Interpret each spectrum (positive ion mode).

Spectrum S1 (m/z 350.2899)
s (over 40%)	89.0602 151.0964 [C6H15O4+]
m (10 to 40%)	81.0704 [C6H9+] 85.1017 [C6H13+] 95.0859 [C7H11+] 109.1014 [C8H13+] 133.0859 179.0912 [C7H15O5+] 305.2690 [C17H37O4+ loss of CH3NO] 335.2939
Assignment: C18H40NO5+; most likely C18H36O5 as [M+NH4]+. No structure assigned. tR 5.6 min.
Ranked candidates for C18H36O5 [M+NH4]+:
CCCCCCCCCCCOCCOCCOCCOC=O (in silico): 15%
not listed: 85%

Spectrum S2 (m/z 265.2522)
s (over 40%)	81.0704 [C6H9+] 83.0860 [C6H11+] 95.0859 [C7H11+] 97.1015 [C7H13+] 109.1014 [C8H13+] 247.2419 [C18H31+ loss of H2O] 265.2521 [C18H33O+ precursor]
m (10 to 40%)	98.9846 121.1013 [C9H13+] 135.1168 [C10H15+]
Assignment: Composition C18H33O+; not identified further. Likely class: Fatty Acyls. tR 5.6 min.

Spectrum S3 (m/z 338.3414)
s (over 40%)	81.0704 [C6H9+] 83.0861 [C6H11+] 95.0859 [C7H11+] 97.1015 [C7H13+] 322.1747 338.3412 [C22H44NO+ precursor]
m (10 to 40%)	109.1015 [C8H13+] 111.1170 [C8H15+] 135.1168 [C10H15+] 321.3142 [C22H41O+ loss of NH3]
Assignment: Composition C22H44NO+; not identified further. tR 5.6 min.

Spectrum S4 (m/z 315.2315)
s (over 40%)	187.1116 [C13H15O+] 315.2337 [C21H31O2+ precursor]
m (10 to 40%)	188.1149 269.1896 [C19H25O+ loss of C2H6O]
w (up to 10%)	95.0860 [C7H11+] 107.0857 [C8H11+] 149.1323 [C11H17+] 199.1115 [C14H15O+] 227.1428 [C16H19O+ loss of C5H12O] 271.2054 [C19H27O+ loss of C2H4O]
Assignment: Composition C21H31O2+; not identified further. tR 5.7 min.

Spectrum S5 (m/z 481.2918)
s (over 40%)	481.2906 [C28H42NaO5+ precursor]
m (10 to 40%)	89.0602 355.2240 [C21H32NaO3+] 439.3898
w (up to 10%)	85.1025 133.0859 250.2525 283.1743 356.2275 440.3917
Assignment: C28H42NaO5+; most likely C28H42O5 as [M+Na]+. No structure assigned. This ion alone may not settle the call. tR 5.7 min.

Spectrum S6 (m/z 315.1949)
s (over 40%)	187.1115 [C13H15O+] 315.1946 [C20H27O3+ precursor]
m (10 to 40%)	95.0859 [C7H11+] 109.1014 [C8H13+] 149.0960 [C10H13O+] 188.1149 227.1427 [C16H19O+ loss of C4H8O2] 269.1895 [C19H25O+ loss of CH2O2] 271.2052 [C19H27O+ loss of CO2] 300.0624
Assignment: Composition C20H27O3+; not identified further. Likely class: Prenol lipids. tR 5.7 min.

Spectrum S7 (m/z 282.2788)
s (over 40%)	83.0861 [C6H11+] 97.1015 [C7H13+] 282.2787 [C18H36NO+ precursor]
m (10 to 40%)	81.0704 [C6H9+] 95.0859 [C7H11+] 111.1171 [C8H15+] 121.1013 [C9H13+] 135.1168 [C10H15+] 247.2417 [C18H31+ loss of H2O + NH3] 265.2522 [C18H33O+ loss of NH3]
Assignment: Composition C18H36NO+; not identified further. Likely class: Fatty Acyls. May be an in-source fragment. tR 5.7 min.

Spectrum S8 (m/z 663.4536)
s (over 40%)	383.1404 [C22H24O4P+] 439.2030 [C26H32O4P+] 495.2654 [C30H40O4P+] 551.3278 [C34H48O4P+]
m (10 to 40%)	327.0775 [C18H16O4P+] 440.2060 496.2687 552.3317 607.3906 [C38H56O4P+ loss of C4H8] 608.3943
Assignment: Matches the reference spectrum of Tris(2,4-di-tert-butylphenyl)phosphate. Formula C42H63O4P, ion [M+H]+, structure CC(C)(C)c1ccc(OP(=O)(Oc2ccc(C(C)(C)C)cc2C(C)(C)C)Oc2ccc(C(C)(C)C)cc2C(C)(C)C)c(C(C)(C)C)c1. tR 5.7 min.

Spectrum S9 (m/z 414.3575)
s (over 40%)	104.0709 [C4H10NO2+]
m (10 to 40%)	83.0861 [C6H11+] 97.1016 [C7H13+] 102.0553 [C4H8NO2+] 396.3469 [C24H46NO3+ loss of H2O]
w (up to 10%)	105.0754 111.1170 [C8H15+] 125.1325 293.2834 [C20H37O+] 397.3507
Assignment: Composition C24H48NO4+; not identified further. Likely class: Carboxylic acids and derivatives. tR 5.7 min.

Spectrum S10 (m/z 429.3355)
s (over 40%)	81.0705 [C6H9+] 83.0861 [C6H11+] 95.0860 [C7H11+] 97.1016 [C7H13+] 107.0858 [C8H11+] 109.1015 [C8H13+] 121.1014 [C9H13+] 123.1169 [C9H15+] 135.1168 [C10H15+] 411.3321
Assignment: Formula only (level 4): C28H44O3, [M+H]+. tR 5.8 min.

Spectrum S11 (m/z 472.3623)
s (over 40%)	292.2995 [C20H38N+] 310.3101 [C20H40NO+] 412.3417 [C24H46NO4+ loss of C2H4O2]
m (10 to 40%)	81.0704 [C6H9+] 84.0449 [C4H6NO+] 95.0860 [C7H11+] 293.2836 [C20H37O+] 334.3101 [C22H40NO+] 352.3207 [C22H42NO2+] 413.3452
Assignment: C26H50NO6+; most likely C26H49NO6 as [M+H]+. No structure assigned. tR 5.8 min.

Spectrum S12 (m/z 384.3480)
s (over 40%)	338.3412 [C22H44NO+ loss of CH2O2]
m (10 to 40%)	81.0705 [C6H9+] 83.0861 [C6H11+] 95.0859 [C7H11+] 97.1016 [C7H13+] 109.1014 [C8H13+] 151.0864 303.3041 [C22H39+ loss of CH7NO3] 321.3149 [C22H41O+ loss of CH5NO2] 339.3451
Assignment: C23H46NO3+; most likely C23H45NO3 as [M+H]+. No structure assigned. tR 5.8 min.

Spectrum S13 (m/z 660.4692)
s (over 40%)	199.0964 [C10H15O4+] 213.1153 [C14H15NO+•] 227.1274 [C12H19O4+] 369.1907 387.2007 [C19H31O8+]
m (10 to 40%)	83.0869 95.0860 [C7H11+] 143.0702 [C7H11O3+] 189.1121 [C9H17O4+] 625.4262
Assignment: Composition C35H66NO10+; not identified further. tR 5.8 min.

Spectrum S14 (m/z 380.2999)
s (over 40%)	89.0602 [C4H9O2+] 195.1254 [C11H17NO2+•] 335.2787 [C18H39O5+ loss of CH3NO]
m (10 to 40%)	83.0868 85.1016 [C6H13+] 95.0861 [C7H11+] 109.1015 [C8H13+] 133.0860 [C6H13O3+] 336.2878 364.2220
Assignment: Composition C19H42NO6+; not identified further. tR 5.9 min.

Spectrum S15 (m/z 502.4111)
s (over 40%)	95.0860 [C7H11+] 109.1015 [C8H13+] 229.1435 [C12H21O4+] 313.2734 [C19H37O3+] 467.3725 [C28H51O5+ loss of H2O + NH3]
m (10 to 40%)	81.0704 [C6H9+] 83.0861 [C6H11+] 173.1176 [C9H17O3+] 314.2773 468.3773
Assignment: Ion formula probably C28H56NO6+. tR 5.9 min.

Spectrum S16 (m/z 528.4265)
s (over 40%)	95.0860 [C7H11+] 109.1015 [C8H13+] 229.1432 [C12H21O4+] 339.2891 [C21H39O3+] 493.3882 [C30H53O5+ loss of H2O + NH3]
m (10 to 40%)	81.0705 [C6H9+] 83.0861 [C6H11+] 97.1016 [C7H13+] 173.1175 [C9H17O3+] 340.2929
Assignment: C30H58NO6+; most likely C30H54O6 as [M+NH4]+. No structure assigned. tR 6.0 min.

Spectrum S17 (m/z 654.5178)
s (over 40%)	311.2941 [C20H39O2+]
m (10 to 40%)	95.0859 [C7H11+] 109.1015 [C8H13+] 312.2977
w (up to 10%)	81.0704 [C6H9+] 89.0602 121.1013 [C9H13+] 149.1326 [C11H17+] 301.2158 [C20H29O2+] 581.2422
Assignment: C34H72NO10+; most likely C34H68O10 as [M+NH4]+. No structure assigned. tR 6.0 min.
Ranked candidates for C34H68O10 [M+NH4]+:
CCCCCCCCCCCCCCCCCC(=O)OCCOCCOCCOCCOCCOCCOCCOCCO: 26%
not listed: 74%

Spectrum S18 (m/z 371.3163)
s (over 40%)	101.0601 [C5H9O2+] 111.0443 [C6H7O2+] 129.0546 [C6H9O3+] 147.0651 [C6H11O4+] 179.0815
m (10 to 40%)	81.0706 [C6H9+] 93.0712 95.0869 109.1017 [C8H13+] 135.1185
Assignment: C22H43O4+; most likely C22H42O4 as [M+H]+. No structure assigned. tR 6.0 min.
Ranked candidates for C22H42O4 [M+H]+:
Di(2-ethylhexyl) adipate, CCCCC(CC)COC(=O)CCCCC(=O)OCC(CC)CCCC: 30%
Dioctyl adipate, CCCCCCCCOC(=O)CCCCC(=O)OCCCCCCCC: 8%
not listed: 62%

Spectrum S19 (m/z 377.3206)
s (over 40%)	81.0704 [C6H9+] 83.0861 [C6H11+] 251.1792 [C19H23+] 377.3230 [C28H41+ precursor]
m (10 to 40%)	109.1015 [C8H13+] 125.1327 [C9H17+] 183.1169 [C14H15+] 252.1857 253.1942 [C19H25+] 293.2310
Assignment: Composition C28H41+; not identified further. tR 6.0 min.
Ranked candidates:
CC(C)C(C)C=CC(C)C1CCC2C3=CC=C4C=CCCC4(C)C3=CCC21C as [M+H]+: 10%
1alpha-hydroxyvitamin D2, C=C1C(=CC=C2CCCC3(C)C2CCC3C(C)C=CC(C)C(C)C)CC(O)CC1O as [M+H-2H2O]+: 3%
not listed: 87%

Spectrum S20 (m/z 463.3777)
s (over 40%)	127.0753 [C7H11O2+] 139.0753 [C8H11O2+] 423.3227 445.3660 [C29H49O3+ loss of H2O] 463.3800 [C29H51O4+ precursor]
m (10 to 40%)	81.0704 [C6H9+] 95.0859 [C7H11+] 97.1016 [C7H13+] 109.1015 [C8H13+] 446.3684
Assignment: Composition C29H51O4+; not identified further. tR 6.1 min.

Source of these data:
Source given for the study: Homo sapiens
Instrument: Q Exactive
Preparation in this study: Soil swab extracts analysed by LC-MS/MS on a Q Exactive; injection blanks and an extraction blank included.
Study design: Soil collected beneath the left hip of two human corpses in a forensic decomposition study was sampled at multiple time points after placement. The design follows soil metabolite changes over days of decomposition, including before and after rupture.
This injection: time: 10 days since placement; health: post rupture; setting: pine forest; treatment: corpse decomposition; material: soil beneath corpse left hip
Data set: Soil from Forensics Body Decomposition Project
Keywords: Corpse, Swab, Decomposition
